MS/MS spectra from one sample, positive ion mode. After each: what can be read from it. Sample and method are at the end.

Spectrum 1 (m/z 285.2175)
285.217	100.0 = C15H29N2O3+ precursor
268.191	2.9 = C15H26NO3+ (loss of NH3)
257.223	3.8 = C14H29N2O2+ (loss of CO)
212.128	8.6 = C11H18NO3+ (loss of C4H11N)
184.133	11.2 = C10H18NO2+
179.918	1.4
166.122	1.6
140.144	9.6 = C9H18N+
123.117	11.4 = C9H15+
121.949	1.3
84.081	1.6 = C5H10N+
-> Best ion formula, uncertain: C15H29N2O3+. Observed at 51 s.

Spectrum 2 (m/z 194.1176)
194.117	100.0 = C11H16NO2+ precursor
171.038	0.6
170.973	1.1
142.978	0.5
135.044	45.7 = C8H7O2+ (loss of C3H9N)
126.115	4.5
107.049	2.3 = C7H7O+ (loss of C4H9NO)
-> The ion is C11H16NO2+. Observed at 75 s.

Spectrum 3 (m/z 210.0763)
210.077	7.4 = C10H12NO4+ precursor
192.102	6.2
192.065	3.9
186.965	5.3
182.082	9.4 = C9H12NO3+ (loss of CO)
178.050	64.8 = C9H8NO3+ (loss of CH4O)
168.077	2.5
166.086	2.0
164.070	3.6
160.038	2.2
151.039	4.1 = C8H7O3+ (loss of C2H5NO)
150.055	100.0 = C8H8NO2+ (loss of C2H4O2)
146.029	2.0
140.034	73.2 = C6H6NO3+ (loss of C4H6O)
138.056	2.9
133.050	8.8 = C5H9O4+ (loss of C5H3N)
132.044	2.5
129.055	22.7 = C6H9O3+ (loss of C4H3NO)
126.055	1.8
122.060	81.8 = C7H8NO+ (loss of C3H4O3)
122.024	4.8 = C6H4NO2+ (loss of C4H8O2)
121.028	2.1
117.091	2.6
115.039	5.6 = C5H7O3+ (loss of C5H5NO)
112.039	21.2 = C5H6NO2+ (loss of C5H6O2)
103.039	4.7 = C4H7O3+
99.044	3.0
96.044	68.3 = C5H6NO+
95.049	1.8
94.065	5.3 = C6H8N+
94.029	65.8 = C5H4NO+
87.044	2.6
86.964	2.0
86.956	3.6
85.951	1.8
83.013	36.8 = C4H3O2+
-> The ion is C10H12NO4+. Observed at 132 s.

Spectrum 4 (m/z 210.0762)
210.076	9.3 = C10H12NO4+ precursor
192.102	2.0
192.065	2.3
186.965	1.2
182.081	8.9 = C9H12NO3+ (loss of CO)
178.050	95.7 = C9H8NO3+ (loss of CH4O)
168.065	2.3
166.086	1.3
164.071	1.9
160.039	1.5
154.086	2.0
151.039	1.3
150.055	99.4 = C8H8NO2+ (loss of C2H4O2)
140.034	100.0 = C6H6NO3+ (loss of C4H6O)
138.055	3.1
133.050	11.9 = C5H9O4+ (loss of C5H3N)
132.044	2.6
129.055	18.7 = C6H9O3+ (loss of C4H3NO)
126.055	1.6
122.060	72.4 = C7H8NO+ (loss of C3H4O3)
122.024	5.9 = C6H4NO2+ (loss of C4H8O2)
121.028	3.3
115.039	6.9 = C5H7O3+ (loss of C5H5NO)
112.039	26.4 = C5H6NO2+ (loss of C5H6O2)
103.039	1.2
99.044	2.0
96.044	77.0 = C5H6NO+
95.049	2.2
94.065	6.8 = C6H8N+
94.029	79.9 = C5H4NO+
87.044	2.6
86.956	1.5
83.013	45.5 = C4H3O2+
-> The ion is C10H12NO4+. Observed at 156 s.

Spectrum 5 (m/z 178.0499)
178.050	100.0 = C9H8NO3+ precursor
150.055	14.1 = C8H8NO2+ (loss of CO)
149.985	2.8
140.034	98.2 = C6H6NO3+ (loss of C3H2)
131.974	5.6
122.060	54.6 = C7H8NO+ (loss of C2O2)
121.028	3.3
119.049	44.7 = C8H7O+ (loss of CHNO2)
115.979	2.9
112.039	24.2 = C5H6NO2+ (loss of C4H2O)
96.044	5.5 = C5H6NO+ (loss of C4H2O2)
94.065	3.6
91.055	12.8 = C7H7+ (loss of C2HNO3)
88.022	5.3
83.013	8.7 = C4H3O2+ (loss of C5H5NO)
-> The ion is C9H8NO3+. Observed at 157 s.

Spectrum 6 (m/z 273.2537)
273.253	32.8 = C15H33N2O2+ precursor
256.227	100.0 = C15H30NO2+ (loss of NH3)
255.243	5.6 = C15H31N2O+ (loss of H2O)
238.217	3.0
226.966	2.3
208.955	6.1
202.180	5.4 = C11H24NO2+ (loss of C4H9N)
184.170	1.4
174.959	1.5
123.081	3.6
88.076	8.5 = C4H10NO+
86.096	1.3
84.080	1.4
-> The ion is C15H33N2O2+. Observed at 157 s.

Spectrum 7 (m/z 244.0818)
244.083	1.8 = C10H14NO6+ precursor
226.071	4.8 = C10H12NO5+ (loss of H2O)
212.055	10.2 = C9H10NO5+ (loss of CH4O)
208.060	12.4 = C10H10NO4+ (loss of 2 H2O)
194.045	56.5 = C9H8NO4+ (loss of CH6O2)
180.066	1.0
166.050	10.9 = C8H8NO3+ (loss of C2H6O3)
162.008	1.2
148.039	2.5
146.081	5.2 = C6H12NO3+ (loss of C4H2O3)
138.055	1.7
138.018	1.4
129.055	15.5 = C6H9O3+
114.055	100.0 = C5H8NO2+
110.024	47.8 = C5H4NO2+
99.008	21.5 = C4H3O3+
97.028	2.0
86.060	2.3
84.960	1.0
-> Likely formula C10H13NO6 ([M+H]+, ion C10H14NO6+). Observed at 158 s.

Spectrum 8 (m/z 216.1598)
199.133	3.2 = C11H19O3+ (loss of NH3)
199.045	1.2
198.185	5.0
198.149	100.0 = C11H20NO2+ (loss of H2O)
181.122	2.1 = C11H17O2+ (loss of H2O + NH3)
180.138	4.9 = C11H18NO+ (loss of 2 H2O)
170.154	8.6 = C10H20NO+ (loss of CH2O2)
163.112	3.8 = C11H15O+ (loss of 2 H2O + NH3)
157.026	3.0
156.175	1.1
153.127	14.0 = C10H17O+ (loss of CH5NO2)
152.143	18.2 = C10H18N+ (loss of CH2O2 + H2O)
145.101	2.0
141.090	1.8
135.117	22.6 = C10H15+ (loss of CH7NO3)
121.101	2.8
114.092	1.8
111.117	2.6 = C8H15+
111.080	2.2 = C7H11O+
109.101	1.5 = C8H13+
107.086	6.1 = C8H11+
100.076	2.6 = C5H10NO+
97.065	4.9 = C6H9O+
95.086	2.8 = C7H11+
93.070	4.2 = C7H9+
87.977	1.8
86.060	1.4
83.086	1.4 = C6H11+
83.049	1.3 = C5H7O+
81.070	2.7 = C6H9+
79.054	2.2 = C6H7+
-> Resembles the [M+H]+ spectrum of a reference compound (CCCC(C)CC(CN)CC(=O)O, m/z 188.1645); the precursor differs by +CO. Formula C11H21NO3, [M+H]+. Treat the relationship as a lead only. Observed at 186 s.

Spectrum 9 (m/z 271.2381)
271.238	34.2 = C15H31N2O2+ precursor
254.211	100.0 = C15H28NO2+ (loss of NH3)
226.216	12.3 = C14H28NO+ (loss of CH3NO)
226.181	8.4 = C13H24NO2+ (loss of C2H7N)
180.175	2.5
163.149	1.2
128.108	1.2
114.092	1.3
107.086	1.2
97.102	1.1
-> Likely formula C15H30N2O2 ([M+H]+, ion C15H31N2O2+). Observed at 217 s.

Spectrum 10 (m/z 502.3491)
357.239	5.0 = C18H33N2O5+
343.223	23.9 = C17H31N2O5+
315.228	3.4
198.112	13.2 = C10H16NO3+
170.118	4.2 = C9H16NO2+
156.138	3.0
146.118	2.6
100.112	100.0 = C6H14N+
88.076	5.3 = C4H10NO+
85.089	1.8
83.049	1.8
-> Likely formula C25H47N3O7 ([M+H]+, ion C25H48N3O7+). Observed at 217 s.

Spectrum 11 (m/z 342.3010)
342.300	20.3 = C20H40NO3+ precursor
214.180	24.7 = C12H24NO2+
156.175	100.0 = C10H22N+
-> The ion is C20H40NO3+. Observed at 228 s.
Chance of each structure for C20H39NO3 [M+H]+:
  2-[[(Z)-2-hydroxyoct-1-enyl]-dipentylazaniumyl]acetate, CCCCCCC(O)=C[N+](CCCCC)(CCCCC)CC(=O)[O-], p=14%
  2-[[(Z)-2-hydroxyoct-2-enyl]-dipentylazaniumyl]acetate, CCCCCC=C(O)C[N+](CCCCC)(CCCCC)CC(=O)[O-], p=9%
  CCCCCCC(O)=C[N+](CCCC)(CCCC)CC(C)C(=O)[O-], p=6%
  not listed, p=71%

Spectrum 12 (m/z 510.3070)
418.966	1.7
350.328	1.5
320.113	1.7
311.185	14.6 = C17H27O5+
267.159	48.0 = C15H23O4+
223.133	100.0 = C13H19O3+
205.123	3.0
179.107	11.2 = C11H15O2+
161.096	10.1 = C11H13O+
135.080	53.3 = C9H11O+
133.086	15.0
133.065	1.9
89.060	19.9
-> Likely formula C27H40O8 ([M+NH4]+, ion C27H44NO8+). Class: Benzene and substituted derivatives. Observed at 236 s.
Chance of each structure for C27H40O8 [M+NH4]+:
  CC(C)(c1ccc(OCCOCCOCCO)cc1)c1ccc(OCCOCCOCCO)cc1, p=25%
  CC(C)(c1ccc(OCCOCCO)cc1)c1ccc(OCCOCCOCCOCCO)cc1 (in silico), p=8%
  CCC(c1ccc(OCCOCCOCCO)cc1)c1ccc(OCCOCCOCCO)cc1, p=4%
  not listed, p=63%

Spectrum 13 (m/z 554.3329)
478.837	2.2
355.212	10.7 = C19H31O6+
311.185	51.5 = C17H27O5+
267.159	100.0 = C15H23O4+
236.200	1.9
223.133	80.6 = C13H19O3+
205.122	7.5 = C13H17O2+
187.112	2.2
179.107	5.9 = C11H15O2+
177.112	3.4
161.096	24.1 = C11H13O+
135.080	61.6 = C9H11O+
133.086	37.2 = C6H13O3+
133.065	3.9
126.021	1.9
121.065	3.4
107.049	1.8
89.060	53.4 = C4H9O2+
87.044	3.9
-> Likely formula C29H44O9 ([M+NH4]+, ion C29H48NO9+). Class: Benzene and substituted derivatives. Observed at 237 s.
Chance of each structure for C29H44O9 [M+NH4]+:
  CC(C)(c1ccc(OCCOCCOCCO)cc1)c1ccc(OCCOCCOCCOCCO)cc1 (in silico), p=16%
  CC(C)(c1ccc(OCCOCCOCCO)cc1)c1ccc(OCCOCCOCCO)c(CCO)c1, p=6%
  not listed, p=78%

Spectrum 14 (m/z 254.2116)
254.212	100.0 = C15H28NO2+ precursor
213.931	5.9
209.189	6.6 = C14H25O+ (loss of CH3NO)
208.206	33.6 = C14H26N+ (loss of CH2O2)
152.143	10.2 = C10H18N+
149.132	5.3 = C11H17+
138.128	8.7 = C9H16N+
135.117	12.9 = C10H15+
121.101	11.6 = C9H13+
111.116	6.3 = C8H15+
109.101	17.0 = C8H13+
107.085	8.2 = C8H11+
95.085	31.1 = C7H11+
93.070	7.5 = C7H9+
91.054	7.3 = C7H7+
83.085	12.2 = C6H11+
83.022	6.8
81.070	13.4 = C6H9+
79.054	7.6 = C6H7+
-> The ion is C15H28NO2+. Observed at 244 s.

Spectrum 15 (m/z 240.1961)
240.196	17.2 = C14H26NO2+ precursor
223.169	29.9 = C14H23O2+ (loss of NH3)
205.159	6.4 = C14H21O+ (loss of H2O + NH3)
195.175	2.2
187.148	22.7 = C14H19+ (loss of 2 H2O + NH3)
177.164	11.4 = C13H21+ (loss of CH5NO2)
167.106	2.9
163.148	7.3 = C12H19+ (loss of C2H7NO2)
161.133	2.8
153.127	4.3 = C10H17O+ (loss of C4H9NO)
151.148	8.8 = C11H19+ (loss of C3H7NO2)
149.133	2.9
149.096	4.6
147.117	2.2
145.101	9.7 = C11H13+ (loss of C3H13NO2)
135.117	30.2 = C10H15+
131.086	11.2 = C10H11+
125.096	3.3
123.117	3.7
123.080	5.2 = C8H11O+
121.101	41.3 = C9H13+
119.085	3.9
111.080	7.0 = C7H11O+
109.101	28.4 = C8H13+
107.085	31.2 = C8H11+
105.070	4.3 = C8H9+
103.039	4.1
99.080	2.2
97.101	8.6 = C7H13+
97.065	10.4 = C6H9O+
95.086	100.0 = C7H11+
93.070	28.6 = C7H9+
91.054	4.2 = C7H7+
83.086	10.3 = C6H11+
81.070	57.8 = C6H9+
79.054	15.6 = C6H7+
-> The ion is C14H26NO2+. Observed at 247 s.

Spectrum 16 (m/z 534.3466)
499.309	4.4 = C27H47O6S+ (loss of H2O + NH3)
481.296	22.7 = C27H45O5S+ (loss of 2 H2O + NH3)
463.288	100.0 = C27H43O4S+ (loss of H9NO3)
454.389	8.8 = C27H52NO4+ (loss of SO3)
419.350	4.1
401.342	37.2
383.331	32.9
381.206	4.9
365.824	3.6
365.319	26.4
355.192	4.9
315.162	4.2 = C16H27O4S+
272.877	3.6
255.212	5.8
241.195	5.6 = C18H25+
227.180	7.6 = C17H23+
215.179	10.0 = C16H23+
213.164	8.2 = C16H21+
201.164	8.0 = C15H21+
187.148	7.9 = C14H19+
185.133	4.4 = C14H17+
173.133	6.8 = C13H17+
163.111	5.3 = C11H15O+
161.133	7.5 = C12H17+
159.117	8.6 = C12H15+
147.117	5.2 = C11H15+
145.101	6.8 = C11H13+
135.117	4.9 = C10H15+
133.101	7.4 = C10H13+
131.086	4.1 = C10H11+
121.101	5.9 = C9H13+
109.101	9.6 = C8H13+
107.085	4.7 = C8H11+
105.070	7.8 = C8H9+
95.085	11.7 = C7H11+
81.070	6.3 = C6H9+
-> Likely formula C27H48O7S ([M+NH4]+, ion C27H52NO7S+). Observed at 248 s.
Chance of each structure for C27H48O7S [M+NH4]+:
  CC(CCCC(C)C1CCC2C3C(O)CC4CC(O)CCC4(C)C3CC(O)C12C)COS(=O)(=O)O (in silico), p=13%
  not listed, p=87%

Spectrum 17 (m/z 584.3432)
572.270	2.0
567.315	4.2 = C30H47O10+ (loss of NH3)
395.307	2.2
285.148	6.6 = C18H21O3+
267.137	2.8
241.122	33.3 = C16H17O2+
239.146	2.8
223.111	8.8 = C16H15O+
197.096	100.0 = C14H13O+
195.119	2.4
195.079	8.5
194.072	2.0
182.072	3.2
179.086	9.6 = C14H11+
178.077	3.0
177.112	12.1 = C8H17O4+
169.101	14.3 = C13H13+
169.065	3.5
167.086	4.7 = C13H11+
154.076	1.6
133.086	46.4 = C6H13O3+
131.071	2.4
119.049	1.8
117.091	2.3
89.060	68.6 = C4H9O2+
87.044	9.6 = C4H7O2+
-> Best ion formula, uncertain: C30H50NO10+. Observed at 248 s.

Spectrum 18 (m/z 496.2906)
479.263	12.4 = C26H39O8+ (loss of NH3)
374.285	2.0
285.147	10.9
241.122	36.4 = C16H17O2+
223.112	9.0 = C16H15O+
209.864	1.8
204.823	2.0
197.096	100.0 = C14H13O+
195.080	5.7 = C14H11O+
182.073	3.1
179.085	10.7 = C14H11+
178.078	3.0
177.112	9.8 = C8H17O4+
169.101	15.4 = C13H13+
167.086	4.0
133.086	41.1 = C6H13O3+
89.060	53.9 = C4H9O2+
87.044	5.3 = C4H7O2+
-> Likely formula C26H38O8 ([M+NH4]+, ion C26H42NO8+). Observed at 248 s.
Chance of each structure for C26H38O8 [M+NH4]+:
  OCCOCCOCCOCCOCCOCCOCCOc1ccccc1-c1ccccc1 (in silico), p=9%
  OCCOCCOCCOCCOCCOCCOCCOc1ccc(-c2ccccc2)cc1 (in silico), p=5%
  not listed, p=86%

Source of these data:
Organism or sample type: Tunicata
Instrument: Q Exactive
Preparation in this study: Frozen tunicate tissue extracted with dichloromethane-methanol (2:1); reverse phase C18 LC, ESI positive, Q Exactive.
This injection: material: tunicate tissue; method: C18 reverse phase, ESI positive, Q Exactive; extract: dichloromethane-methanol (2:1)
Project: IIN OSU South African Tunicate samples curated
